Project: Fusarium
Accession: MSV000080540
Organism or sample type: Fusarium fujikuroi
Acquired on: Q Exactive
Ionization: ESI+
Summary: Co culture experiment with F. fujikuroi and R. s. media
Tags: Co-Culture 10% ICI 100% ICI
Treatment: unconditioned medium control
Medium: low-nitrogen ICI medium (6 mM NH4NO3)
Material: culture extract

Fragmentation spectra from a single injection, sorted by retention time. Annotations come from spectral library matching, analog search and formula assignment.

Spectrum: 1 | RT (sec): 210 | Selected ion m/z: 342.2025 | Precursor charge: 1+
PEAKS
70.0662 : 4 = C4H8N+
72.0818 : 87 = C4H10N+
84.0452 : 10 = C4H6NO+
86.0972 : 33 = C5H12N+
116.0709 : 7 = C5H10NO2+
118.0867 : 100 = C5H12NO2+
119.0903 : 6
129.0663 : 19 = C5H9N2O2+
162.0221 : 8
197.1289 : 93 = C10H17N2O2+
198.1325 : 10
271.0788 : 4
301.0707 : 5
325.0690 : 5
Annotation: The ion is C16H28N3O5+. Estimated probability 0.97.

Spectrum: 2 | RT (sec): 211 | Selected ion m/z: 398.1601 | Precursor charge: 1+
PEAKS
72.0818 : 13 = C4H10N+
73.0658 : 30 = C4H9O+
86.0973 : 100 = C5H12N+
87.0447 : 19 = C4H7O2+
101.0604 : 57 = C5H9O2+
115.0755 : 20 = C6H11O2+
117.0550 : 27 = C5H9O3+
120.0811 : 17 = C8H10N+
121.0653 : 88 = C8H9O+
129.0550 : 16 = C6H9O3+
145.0497 : 19 = C6H9O4+
210.1104 : 21
211.1093 : 35
255.1020 : 26 = C16H15O3+
Annotation: Precursor ion composition C22H24NO6+; no structure assigned.

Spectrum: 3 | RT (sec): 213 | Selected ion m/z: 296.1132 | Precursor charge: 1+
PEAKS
84.0452 : 100 = C4H6NO+
85.0292 : 40 = C4H5O2+
86.0973 : 43 = C5H12N+
101.0605 : 30 = C5H9O2+
109.0653 : 63 = C7H9O+
117.0550 : 29 = C5H9O3+
137.0603 : 30 = C8H9O2+
139.0760 : 28 = C8H11O2+
181.0861 : 28 = C10H13O3+
195.0656 : 74 = C10H11O4+
213.0762 : 55 = C10H13O5+ loss of C4H5NO
235.0965 : 67 = C13H15O4+ loss of CH3NO2
260.0922 : 26 = C14H14NO4+ loss of 2 H2O
278.1023 : 28 = C14H16NO5+ loss of H2O
Annotation: C14H18NO6+; most likely C14H17NO6 as [M+H]+. No structure assigned. Estimated probability 0.85.

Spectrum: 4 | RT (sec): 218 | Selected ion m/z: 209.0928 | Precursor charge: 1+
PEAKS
70.0661 : 3
86.0972 : 4
120.0813 : 100 = C8H10N+ loss of C2H3NO3
121.0845 : 10
127.0394 : 2
131.0496 : 3
135.0808 : 7 = C9H11O+ loss of CH2N2O2
149.0598 : 4
163.0867 : 5 = C9H11N2O+ loss of CH2O2
166.0863 : 31 = C9H12NO2+ loss of HNCO
167.0899 : 3
Annotation: The ion is C10H13N2O3+. Estimated probability 1.00.

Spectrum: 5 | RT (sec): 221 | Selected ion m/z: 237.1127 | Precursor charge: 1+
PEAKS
73.0658 : 100 = C4H9O+
91.0551 : 6 = C7H7+
101.0605 : 11 = C5H9O2+
107.0498 : 54 = C7H7O+
119.0496 : 24 = C8H7O+
123.0445 : 6 = C7H7O2+
131.0708 : 30 = C6H11O3+
137.0601 : 57 = C8H9O2+
138.0635 : 6
147.0442 : 6 = C9H7O2+ loss of C4H10O2
151.0393 : 9 = C8H7O3+ loss of C5H10O
165.0549 : 10 = C9H9O3+ loss of C4H8O
235.0600 : 6
237.1121 : 24 = C13H17O4+ (precursor)
Annotation: C13H17O4+; most likely C13H16O4 as [M+H]+. No structure assigned. Estimated probability 0.94.

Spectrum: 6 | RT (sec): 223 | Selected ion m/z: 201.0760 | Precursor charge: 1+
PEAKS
73.0294 : 12 = C3H5O2+
73.0658 : 100 = C4H9O+
83.0500 : 13 = C5H7O+
99.0448 : 18 = C5H7O2+
100.0764 : 12
101.0240 : 99 = C4H5O3+
101.0604 : 99 = C5H9O2+
109.0289 : 20 = C6H5O2+ loss of C3H8O3
111.0445 : 30 = C6H7O2+ loss of C3H6O3
128.9512 : 8
129.0551 : 54 = C6H9O3+ loss of C3H4O2
139.0757 : 45 = C8H11O2+ loss of CH2O3
181.0862 : 8
201.0760 : 13 = C9H13O5+ (precursor)
Annotation: Tentative composition C9H13O5+. Estimated probability 0.82.

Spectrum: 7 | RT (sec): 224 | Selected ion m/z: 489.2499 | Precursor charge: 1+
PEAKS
70.0662 : 13 = C4H8N+
120.0813 : 7 = C8H10N+
121.0653 : 3
211.1449 : 2
217.1340 : 5 = C13H17N2O+
245.1286 : 100 = C14H17N2O2+
246.1319 : 16
255.1012 : 3
397.0913 : 6
Annotation: The ion is C28H33N4O4+. Likely class: Carboxylic acids and derivatives. Estimated probability 1.00.

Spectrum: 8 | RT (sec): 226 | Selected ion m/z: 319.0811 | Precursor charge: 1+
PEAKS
73.0658 : 15 = C4H9O+
101.0605 : 26 = C5H9O2+
117.0551 : 22 = C5H9O3+
175.0394 : 14 = C10H7O3+
189.0550 : 22 = C11H9O3+
193.0501 : 35 = C10H9O4+
217.0510 : 38 = C12H9O4+
231.1245 : 29
259.0602 : 65 = C14H11O5+ loss of C2H4O2
277.1298 : 19
283.0602 : 15 = C16H11O5+ loss of 2 H2O
301.0710 : 100 = C16H13O6+ loss of H2O
302.0740 : 17
319.0823 : 25 = C16H15O7+ (precursor)
Annotation: C16H15O7+; most likely C16H14O7 as [M+H]+. No structure assigned. Estimated probability 0.99.

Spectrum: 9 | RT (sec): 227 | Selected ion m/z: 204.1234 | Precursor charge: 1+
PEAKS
60.0455 : 4 = C2H6NO+
73.0658 : 7 = C4H9O+
84.9605 : 4
85.0292 : 6 = C4H5O2+
86.0973 : 100 = C5H12N+
87.1005 : 6
90.0558 : 10 = C3H8NO2+
102.0558 : 6 = C4H8NO2+
129.0552 : 4 = C6H9O3+ loss of C3H9NO
132.1024 : 16 = C6H14NO2+ loss of C3H4O2
158.1178 : 93 = C8H16NO2+ loss of CH2O2
159.1212 : 9
180.9843 : 3
182.0671 : 3
Annotation: The ion is C9H18NO4+. Estimated probability 0.92.

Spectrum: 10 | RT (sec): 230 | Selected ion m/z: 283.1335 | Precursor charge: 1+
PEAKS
193.1015 : 28 = C15H13+ loss of C3H6O3
195.1173 : 36 = C15H15+ loss of C3H4O3
209.0965 : 100 = C15H13O+ loss of C3H6O2
209.1321 : 40 = C16H17+ loss of C2H2O3
210.1001 : 19
219.1171 : 17 = C17H15+ loss of CH2O2 + H2O
221.1327 : 56 = C17H17+ loss of CH2O3
223.1120 : 15 = C16H15O+ loss of C2H4O2
237.1274 : 57 = C17H17O+ loss of CH2O2
239.1432 : 56 = C17H19O+ loss of CO2
255.1024 : 12 = C16H15O3+ loss of C2H4
265.1223 : 74 = C18H17O2+ loss of H2O
266.1259 : 18
283.1343 : 30 = C18H19O3+ (precursor)
Annotation: The ion is C18H19O3+. Estimated probability 1.00.

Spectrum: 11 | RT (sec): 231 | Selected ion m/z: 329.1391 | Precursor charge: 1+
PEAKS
193.1017 : 31 = C15H13+
209.0966 : 23 = C15H13O+
209.1326 : 26 = C16H17+
221.1327 : 90 = C17H17+
237.1275 : 44 = C17H17O+ loss of C2H4O4
239.1431 : 88 = C17H19O+ loss of C2H2O4
241.0681 : 22
255.1380 : 62 = C17H19O2+ loss of C2H2O3
265.1224 : 57 = C18H17O2+ loss of CH2O2 + H2O
267.1381 : 45 = C18H19O2+ loss of CH2O3
283.1331 : 100 = C18H19O3+ loss of CH2O2
284.1362 : 21
301.1435 : 25 = C18H21O4+ loss of CO
311.1280 : 35 = C19H19O4+ loss of H2O
Annotation: Formula only (level 4): ion C19H21O5+; adduct uncertain.

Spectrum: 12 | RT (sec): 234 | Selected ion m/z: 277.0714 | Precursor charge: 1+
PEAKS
73.0658 : 10
101.0605 : 8
115.0759 : 7
123.0446 : 10 = C7H7O2+
143.0706 : 5
177.0343 : 18
189.0552 : 6 = C11H9O3+ loss of C3H4O3
191.0707 : 22 = C11H11O3+ loss of C3H2O3
193.0500 : 10 = C10H9O4+ loss of C4H4O2
217.0501 : 17 = C12H9O4+ loss of C2H4O2
231.0653 : 29 = C13H11O4+ loss of CH2O2
235.0605 : 28 = C12H11O5+ loss of C2H2O
259.0602 : 100 = C14H11O5+ loss of H2O
260.0638 : 17
Annotation: C14H13O6+; most likely C14H12O6 as [M+H]+. No structure assigned. Estimated probability 0.93.

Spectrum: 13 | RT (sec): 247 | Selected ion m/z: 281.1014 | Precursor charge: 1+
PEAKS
73.0658 : 17 = C4H9O+
87.0449 : 19 = C4H7O2+
101.0240 : 61 = C4H5O3+
109.0290 : 25 = C6H5O2+
113.0602 : 19 = C6H9O2+
135.0809 : 71 = C9H11O+
139.0757 : 100 = C8H11O2+
163.0754 : 69 = C10H11O2+
173.0813 : 25 = C8H13O4+
181.0861 : 85 = C10H13O3+
182.0776 : 18
221.0818 : 39 = C12H13O4+ loss of C2H4O2
245.1389 : 16
281.1010 : 21 = C14H17O6+ (precursor)
Annotation: The ion is C14H17O6+. Estimated probability 0.95.

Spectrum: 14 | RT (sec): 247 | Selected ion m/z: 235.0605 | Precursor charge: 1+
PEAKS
73.0658 : 7
84.9606 : 2
101.0604 : 9
107.0498 : 10 = C7H7O+
120.0812 : 2
137.0604 : 2 = C8H9O2+ loss of C4H2O3
151.0394 : 2 = C8H7O3+ loss of C4H4O2
191.0705 : 3 = C11H11O3+ loss of CO2
193.0488 : 2
195.0634 : 3
217.0494 : 2 = C12H9O4+ loss of H2O
219.0650 : 2
233.0808 : 2
235.0602 : 100 = C12H11O5+ (precursor)
Annotation: Formula C12H10O5 ([M+H]+), rings plus double bonds: 8. No structure assigned.

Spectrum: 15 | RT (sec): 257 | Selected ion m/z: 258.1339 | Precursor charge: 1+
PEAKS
59.0496 : 7 = C3H7O+
69.0338 : 5 = C4H5O+
86.0972 : 5
87.0449 : 23 = C4H7O2+
101.0240 : 7 = C4H5O3+
113.0602 : 5 = C6H9O2+
118.0655 : 4
135.0808 : 10 = C9H11O+
139.0757 : 12 = C8H11O2+
163.0754 : 11 = C10H11O2+ loss of C2H9NO3
181.0862 : 100 = C10H13O3+ loss of C2H7NO2
182.0896 : 14
196.1335 : 4
223.0964 : 15 = C12H15O4+ loss of H2O + NH3
Annotation: C12H20NO5+; most likely C12H16O5 as [M+NH4]+. No structure assigned. Estimated probability 0.95.

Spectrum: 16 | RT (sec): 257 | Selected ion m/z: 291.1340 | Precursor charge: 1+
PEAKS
70.0661 : 9 = C4H8N+
73.0658 : 19 = C4H9O+
98.0608 : 100 = C5H8NO+
99.0640 : 6
101.0240 : 7 = C4H5O3+
101.0604 : 16 = C5H9O2+
126.0554 : 67 = C6H8NO2+
127.0589 : 5
201.0760 : 4
219.0265 : 4
229.1545 : 3
233.0629 : 6
245.1285 : 8 = C14H17N2O2+ loss of CH2O2
250.0894 : 13
Annotation: C15H19N2O4+; most likely C15H18N2O4 as [M+H]+. No structure assigned. Likely class: Carboxylic acids and derivatives. Estimated probability 0.93.
Structure candidates for C15H18N2O4 [M+H]+, most likely first: 0.13 O=CN1CCCC1C(=O)NC(Cc1ccccc1)C(=O)O (in silico) | 0.05 O=C(CN1CCCC1=O)NC(Cc1ccccc1)C(=O)O | 0.82 other

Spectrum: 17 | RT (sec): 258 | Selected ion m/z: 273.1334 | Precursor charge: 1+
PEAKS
73.0294 : 3
73.0658 : 100 = C4H9O+
74.0691 : 5
101.0241 : 44 = C4H5O3+
101.0604 : 49 = C5H9O2+
109.0289 : 4 = C6H5O2+
129.0186 : 4
155.0703 : 16 = C8H11O3+
173.0814 : 3
183.0655 : 7 = C9H11O4+ loss of C4H10O2
201.0760 : 19 = C9H13O5+ loss of C4H8O
213.0762 : 3
227.0851 : 4
273.1316 : 5 = C13H21O6+ (precursor)
Annotation: The ion is best explained as C13H21O6+.

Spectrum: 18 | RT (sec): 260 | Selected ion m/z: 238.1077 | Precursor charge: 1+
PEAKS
73.0658 : 3
120.0812 : 15
133.0653 : 3 = C9H9O+
137.0601 : 7 = C8H9O2+
138.0552 : 4
150.0915 : 100 = C9H12NO+ loss of C3H4O3
151.0951 : 11
166.0499 : 6
179.0705 : 40 = C10H11O3+ loss of C2H5NO
180.0743 : 5
181.1226 : 4
192.1022 : 29 = C11H14NO2+ loss of CH2O2
193.1056 : 4
196.0972 : 19 = C10H14NO3+ loss of C2H2O
Annotation: Tentative: N-Acetyl-O-methyltyrosine (C12H15NO4, [M+H]+), COc1ccc(CC(NC(C)=O)C(=O)O)cc1, or a close isomer.

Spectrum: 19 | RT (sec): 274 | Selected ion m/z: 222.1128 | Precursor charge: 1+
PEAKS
62.0196 : 8
109.0289 : 28 = C6H5O2+
121.0288 : 12 = C7H5O2+
135.0809 : 18 = C9H11O+ loss of C3H5NO2
139.0757 : 28 = C8H11O2+ loss of C4H5NO
163.0755 : 18 = C10H11O2+ loss of C2H5NO
163.1482 : 6
180.1022 : 100 = C10H14NO2+ loss of C2H2O
181.0862 : 67 = C10H13O3+ loss of C2H3N
181.1050 : 12
200.9726 : 6
205.1590 : 8
220.1796 : 6
222.1126 : 42 = C12H16NO3+ (precursor)
Annotation: The ion is C12H16NO3+. Estimated probability 0.97.

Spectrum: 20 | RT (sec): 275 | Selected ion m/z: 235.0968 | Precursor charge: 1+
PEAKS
57.0705 : 1
73.0658 : 6 = C4H9O+
91.0547 : 1
101.0605 : 7 = C5H9O2+
107.0498 : 9 = C7H7O+
135.0443 : 2
163.0394 : 1
188.0711 : 2
191.0707 : 40 = C11H11O3+ loss of C2H4O
192.0743 : 5
193.0499 : 3 = C10H9O4+ loss of C3H6
217.0858 : 4 = C13H13O3+ loss of H2O
233.0812 : 2
235.0967 : 100 = C13H15O4+ (precursor)
Annotation: The ion is C13H15O4+. Estimated probability 0.99.

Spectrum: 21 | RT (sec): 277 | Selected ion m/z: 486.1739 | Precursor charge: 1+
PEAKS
117.0543 : 2
262.0688 : 11
315.1581 : 2
320.1111 : 5
355.0449 : 100 = C17H10FN3O3S+•
356.0483 : 16
357.0600 : 3
468.1604 : 3
486.1739 : 17 = C22H25FN7O3S+ (precursor)
Annotation: Level 4: C22H25FN7O3S+.

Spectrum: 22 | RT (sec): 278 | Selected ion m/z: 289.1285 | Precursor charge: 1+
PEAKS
73.0658 : 47 = C4H9O+
87.0449 : 9 = C4H7O2+
101.0604 : 100 = C5H9O2+
102.0637 : 6
111.0445 : 18 = C6H7O2+
115.0394 : 8 = C5H7O3+
129.0551 : 27 = C6H9O3+
139.0757 : 10 = C8H11O2+
143.0706 : 12 = C7H11O3+
171.0653 : 15 = C8H11O4+
173.0812 : 6 = C8H13O4+
181.0862 : 42 = C10H13O3+
182.0897 : 5
219.0265 : 6
Annotation: Level 4: C13H20O7 | [M+H]+.

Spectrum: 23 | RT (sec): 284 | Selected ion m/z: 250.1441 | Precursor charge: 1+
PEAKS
69.0709 : 36 = C5H9+
101.0604 : 6 = C5H9O2+
107.0498 : 12 = C7H7O+
119.0495 : 10 = C8H7O+
121.0288 : 16 = C7H5O2+
123.0445 : 24 = C7H7O2+
131.0707 : 6 = C6H11O3+
136.0760 : 49 = C8H10NO+
147.0443 : 18 = C9H7O2+
149.1325 : 8 = C11H17+
151.0393 : 7 = C8H7O3+ loss of C6H13N
165.0548 : 100 = C9H9O3+ loss of C5H11N
166.0581 : 11
211.1446 : 11
Annotation: The ion is C14H20NO3+. Likely class: Carboxylic acids and derivatives. Estimated probability 1.00.

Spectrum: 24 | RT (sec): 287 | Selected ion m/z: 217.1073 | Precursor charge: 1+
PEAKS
72.0818 : 29
73.0658 : 11 = C4H9O+
86.0972 : 10
89.0605 : 18 = C4H9O2+
101.0604 : 25 = C5H9O2+
111.0445 : 58 = C6H7O2+
118.0866 : 16
129.0551 : 33 = C6H9O3+ loss of C4H8O2
155.0703 : 80 = C8H11O3+ loss of C2H6O2
172.1333 : 23
173.0811 : 100 = C8H13O4+ loss of C2H4O
174.0839 : 11
199.0966 : 11 = C10H15O4+ loss of H2O
217.1071 : 76 = C10H17O5+ (precursor)
Annotation: Best formula C10H16O5 as [M+H]+; not identified further.

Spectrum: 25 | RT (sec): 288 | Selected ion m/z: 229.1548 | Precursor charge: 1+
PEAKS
69.0346 : 7 = C4H5O+
69.0710 : 6 = C5H9+
73.0658 : 34 = C4H9O+
83.0864 : 24 = C6H11+
86.0972 : 38 = C5H12N+
97.1020 : 11 = C7H13+
101.0240 : 13 = C4H5O3+
101.0604 : 100 = C5H9O2+
111.0810 : 8 = C7H11O+
129.1027 : 32 = C6H13N2O+
132.1023 : 14 = C6H14NO2+ loss of C5H7NO
155.0704 : 8 = C8H11O3+ loss of C3H10N2
227.1393 : 17
229.1553 : 36 = C11H21N2O3+ (precursor)
Annotation: The ion is C11H21N2O3+. This ion alone may not settle the call. Estimated probability 0.92.

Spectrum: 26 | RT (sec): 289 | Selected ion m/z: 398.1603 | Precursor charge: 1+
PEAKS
86.0972 : 55 = C5H12N+
101.0605 : 100 = C5H9O2+
109.1014 : 50 = C8H13+
116.0711 : 58 = C5H10NO2+
121.0650 : 54 = C8H9O+
126.0916 : 46 = C7H12NO+
135.1175 : 65 = C10H15+
170.0453 : 42 = C7H8NO4+
203.1798 : 64
211.1121 : 63 = C15H15O+
325.0709 : 48 = C18H13O6+ loss of C4H11N
334.1450 : 44 = C21H20NO3+ loss of CH2O2 + H2O
336.1591 : 53 = C21H22NO3+ loss of CH2O3
352.1547 : 62 = C21H22NO4+ loss of CH2O2
Annotation: Tentative composition C22H24NO6+. Estimated probability 0.81.

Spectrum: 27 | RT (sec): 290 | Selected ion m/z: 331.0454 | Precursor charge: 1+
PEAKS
73.0658 : 32
101.0605 : 50
105.0705 : 80
115.0756 : 48
125.0240 : 30 = C6H5O3+
175.0760 : 40
203.0690 : 33
245.0441 : 22 = C13H9O5+ loss of C3H2O3
247.0238 : 36 = C12H7O6+ loss of C4H4O2
257.0438 : 22
261.0391 : 37 = C13H9O6+ loss of C3H2O2
285.0395 : 100 = C15H9O6+ loss of CH2O2
313.0351 : 94 = C16H9O7+ loss of H2O
331.0455 : 50 = C16H11O8+ (precursor)
Annotation: The ion is best explained as C16H11O8+.

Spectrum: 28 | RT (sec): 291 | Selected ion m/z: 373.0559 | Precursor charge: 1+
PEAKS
121.0652 : 9
217.0498 : 7 = C12H9O4+
245.0446 : 8 = C13H9O5+
247.0237 : 12 = C12H7O6+
261.0395 : 10 = C13H9O6+
285.0392 : 26 = C15H9O6+ loss of C3H4O3
287.0550 : 16 = C15H11O6+ loss of C3H2O3
303.0500 : 9 = C15H11O7+ loss of C3H2O2
313.0345 : 59 = C16H9O7+ loss of C2H4O2
314.0374 : 12
329.0653 : 9 = C17H13O7+ loss of CO2
331.0449 : 100 = C16H11O8+ loss of C2H2O
332.0483 : 19
355.0444 : 5 = C18H11O8+ loss of H2O
Annotation: Tentative composition C18H13O9+. Estimated probability 0.79.

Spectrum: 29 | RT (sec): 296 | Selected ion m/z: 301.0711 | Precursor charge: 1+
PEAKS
101.0604 : 6
126.0918 : 3
129.0551 : 4
189.0546 : 3
217.0498 : 100 = C12H9O4+ loss of C4H4O2
218.0530 : 15
243.0287 : 5 = C13H7O5+ loss of C3H6O
259.0602 : 16 = C14H11O5+ loss of C2H2O
260.0634 : 3
283.0602 : 6 = C16H11O5+ loss of H2O
301.0712 : 15 = C16H13O6+ (precursor)
Annotation: Tentative composition C16H13O6+. Estimated probability 0.79.

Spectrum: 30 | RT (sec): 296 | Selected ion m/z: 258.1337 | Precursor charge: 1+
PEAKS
73.0658 : 9 = C4H9O+
83.0500 : 11 = C5H7O+
87.0449 : 11 = C4H7O2+
101.0604 : 16 = C5H9O2+
115.0394 : 9 = C5H7O3+
115.0757 : 8 = C6H11O2+
130.0503 : 8
135.0808 : 9 = C9H11O+
139.0757 : 16 = C8H11O2+
163.0755 : 11 = C10H11O2+ loss of C2H9NO3
181.0862 : 100 = C10H13O3+ loss of C2H7NO2
182.0898 : 13
217.0497 : 13
223.0964 : 14 = C12H15O4+ loss of H2O + NH3
Annotation: C12H20NO5+; most likely C12H16O5 as [M+NH4]+. No structure assigned. Estimated probability 0.94.

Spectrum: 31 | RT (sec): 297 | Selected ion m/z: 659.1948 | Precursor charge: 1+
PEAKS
217.0502 : 4
239.0527 : 2
295.1164 : 2
311.1107 : 14 = C13H20NaO7+
312.1133 : 3
313.1254 : 14 = C13H22NaO7+
313.1627 : 12 = C14H26NaO6+
369.0581 : 100 = C17H14NaO8+
370.0612 : 20
371.0645 : 3
Annotation: C30H36NaO15+; most likely C30H36O15 as [M+Na]+. No structure assigned. Estimated probability 0.97.

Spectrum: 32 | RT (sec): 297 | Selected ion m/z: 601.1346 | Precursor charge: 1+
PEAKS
217.0498 : 100 = C12H9O4+
218.0530 : 13
243.0291 : 5 = C13H7O5+
259.0602 : 55 = C14H11O5+
260.0635 : 7
283.0601 : 7 = C16H11O5+
301.0709 : 80 = C16H13O6+
302.0745 : 12
311.1106 : 20
312.1142 : 4
313.1244 : 4 = C22H17O2+
313.1625 : 5
369.0580 : 53
370.0612 : 11
Annotation: The ion is C32H25O12+. Estimated probability 0.94.

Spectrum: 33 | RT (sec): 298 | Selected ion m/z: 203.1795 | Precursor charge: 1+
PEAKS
73.0658 : 17
95.0863 : 44 = C7H11+
107.0861 : 17 = C8H11+ loss of C7H12
109.1017 : 40 = C8H13+ loss of C7H10
111.0445 : 18
119.0859 : 39 = C9H11+ loss of C6H12
121.1016 : 22 = C9H13+ loss of C6H10
129.0551 : 37
133.1016 : 23 = C10H13+ loss of C5H10
135.1172 : 18 = C10H15+ loss of C5H8
147.1170 : 28 = C11H15+ loss of C4H8
149.1327 : 20 = C11H17+ loss of C4H6
161.1326 : 29 = C12H17+ loss of C3H6
203.1798 : 100 = C15H23+ (precursor)
Annotation: The ion is C15H23+. Estimated probability 1.00.
